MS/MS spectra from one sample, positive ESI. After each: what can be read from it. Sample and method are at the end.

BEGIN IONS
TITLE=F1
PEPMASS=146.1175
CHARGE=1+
60.0812 417 C3H10N+ loss of C4H6O2
69.0701 57 C5H9+ loss of C2H7NO2
72.0446 39 C3H6NO+ loss of C4H10O
72.0810 206 C4H10N+ loss of C3H6O2
84.0808 35 C5H10N+ loss of C2H6O2
86.0965 313 C5H12N+ loss of C2H4O2
87.0441 633 C4H7O2+ loss of C3H9N
87.0997 35
101.0597 66 C5H9O2+ loss of C2H7N
112.1120 46
128.1069 186 C7H14NO+ loss of H2O
129.1384 30
146.1175 999 C7H16NO2+ precursor
END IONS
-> The ion is C7H16NO2+. Confidence 1.00. Elutes at 0.3 min.

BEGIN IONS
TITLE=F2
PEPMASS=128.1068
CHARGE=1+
55.0547 48 C4H7+ loss of C3H7NO
58.0655 50 C3H8N+ loss of C4H6O
60.0448 232 C2H6NO+ loss of C5H8
69.0702 647 C5H9+ loss of C2H5NO
72.0446 280 C3H6NO+ loss of C4H8
82.0652 162 C5H8N+ loss of C2H6O
84.0808 62 C5H10N+ loss of C2H4O
85.0509 447
86.0600 47 C4H8NO+ loss of C3H6
86.0965 999 C5H12N+ loss of C2H2O
109.0761 45
111.0554 64
128.1069 967 C7H14NO+ precursor
END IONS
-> The ion is C7H14NO+. Confidence 1.00. Elutes at 0.3 min.
Candidates, with the chance of each: 3-Amino-5-methylhexanoic acid, CC(C)CC(N)CC(=O)O as [M+H-H2O]+ (0.24) | 4-butylazetidin-2-one, CCCCC1CC(=O)N1 as [M+H]+ (0.05) | 3-Amino-4-methylhexanoic acid, CCC(C)C(N)CC(=O)O as [M+H-H2O]+ (0.04) | 4-(2-methylpropyl)azetidin-2-one, CC(C)CC1CC(=O)N1 as [M+H]+ (0.03) | something else (0.64)

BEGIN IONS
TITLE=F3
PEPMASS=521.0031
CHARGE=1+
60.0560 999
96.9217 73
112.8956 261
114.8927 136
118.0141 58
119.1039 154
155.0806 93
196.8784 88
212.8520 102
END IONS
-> No annotation. Elutes at 0.3 min.

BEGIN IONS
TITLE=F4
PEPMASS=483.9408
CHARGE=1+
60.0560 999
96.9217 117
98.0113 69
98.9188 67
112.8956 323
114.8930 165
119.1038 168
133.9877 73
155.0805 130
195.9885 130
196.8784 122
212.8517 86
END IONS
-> No confident match or formula. Elutes at 0.3 min.

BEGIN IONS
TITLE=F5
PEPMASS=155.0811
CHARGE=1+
60.0560 74
95.0603 681 C5H7N2+ loss of C2H4O2
109.0760 61 C6H9N2+ loss of CH2O2
112.0869 75
136.0869 51
137.0709 999 C7H9N2O+ loss of H2O
138.0745 47
155.0812 283 C7H11N2O2+ precursor
END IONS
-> C7H11N2O2+; most likely C7H10N2O2 as [M+H]+. No structure assigned. Confidence 0.96. Elutes at 0.3 min.

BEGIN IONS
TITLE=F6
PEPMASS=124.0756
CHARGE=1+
80.0496 14 C5H6N+ loss of C2H4O
81.0448 13
95.0604 8
96.0443 130 C5H6NO+ loss of C2H4
124.0757 999 C7H10NO+ precursor
END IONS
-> C7H10NO+; most likely C7H9NO as [M+H]+. No structure assigned. Confidence 0.98. Elutes at 0.3 min.
Candidates for C7H9NO [M+H]+, with the chance of each: 1-Ethyl-1H-pyrrole-2-carbaldehyde, CCn1cccc1C=O (0.33) | 2-ethoxypyridine, CCOc1ccccn1 (0.07) | 3-ethoxypyridine, CCOc1cccnc1 (0.04) | something else (0.56)

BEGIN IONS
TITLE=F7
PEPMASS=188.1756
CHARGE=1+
60.0560 877
72.0810 999 C4H10N+
100.0756 881 C5H10NO+ loss of C4H12N2
114.0913 84 C6H12NO+ loss of C3H10N2
117.1021 150 C5H13N2O+ loss of C4H9N
128.1068 71
171.1491 518 C9H19N2O+ loss of NH3
188.1763 416 C9H22N3O+ precursor
END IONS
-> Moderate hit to N1-Acetylspermidine, C(CCNCCCCN)NC(C)=O; C9H21N3O as [M+H]+. The formula is firmer than the structure. Elutes at 0.3 min.

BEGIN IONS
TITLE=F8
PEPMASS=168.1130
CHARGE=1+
60.0561 190
64.9745 143
66.0642 145
72.0810 381 C4H10N+ loss of C4H4N2O
84.9598 288
95.0603 459 C5H7N2+ loss of C3H7NO
96.0441 201 C5H6NO+ loss of C3H8N2
102.9702 88
109.0760 999 C6H9N2+ loss of C2H5NO
110.0600 535 C6H8NO+ loss of C2H6N2
112.0868 163 C5H10N3+ loss of C3H4O
126.1024 190 C6H12N3+ loss of C2H2O
126.9742 231
127.0725 110
146.0408 80
150.1016 273 C8H12N3+ loss of H2O
152.0687 604
168.1136 662 C8H14N3O+ precursor
END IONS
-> C8H14N3O+; most likely C8H13N3O as [M+H]+. No structure assigned. Confidence 0.92. Elutes at 0.3 min.
Candidates for C8H13N3O [M+H]+, with the chance of each: N-[2-(methylamino)ethyl]-N-(1H-pyrrol-3-yl)formamide, CNCCN(C=O)c1cc[nH]c1 (0.06) | CC(=O)NN=C1C=CN(C)CC1 (in silico) (0.06) | something else (0.88)

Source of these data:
Sample origin: Homo sapiens
Acquired on: Q Exactive
This injection: method: C18 RP UHPLC positive, Q Exactive; material: stool; treatment: stored in buffer
Data set: Neurogerm Core buffer-stored samples.
MassIVE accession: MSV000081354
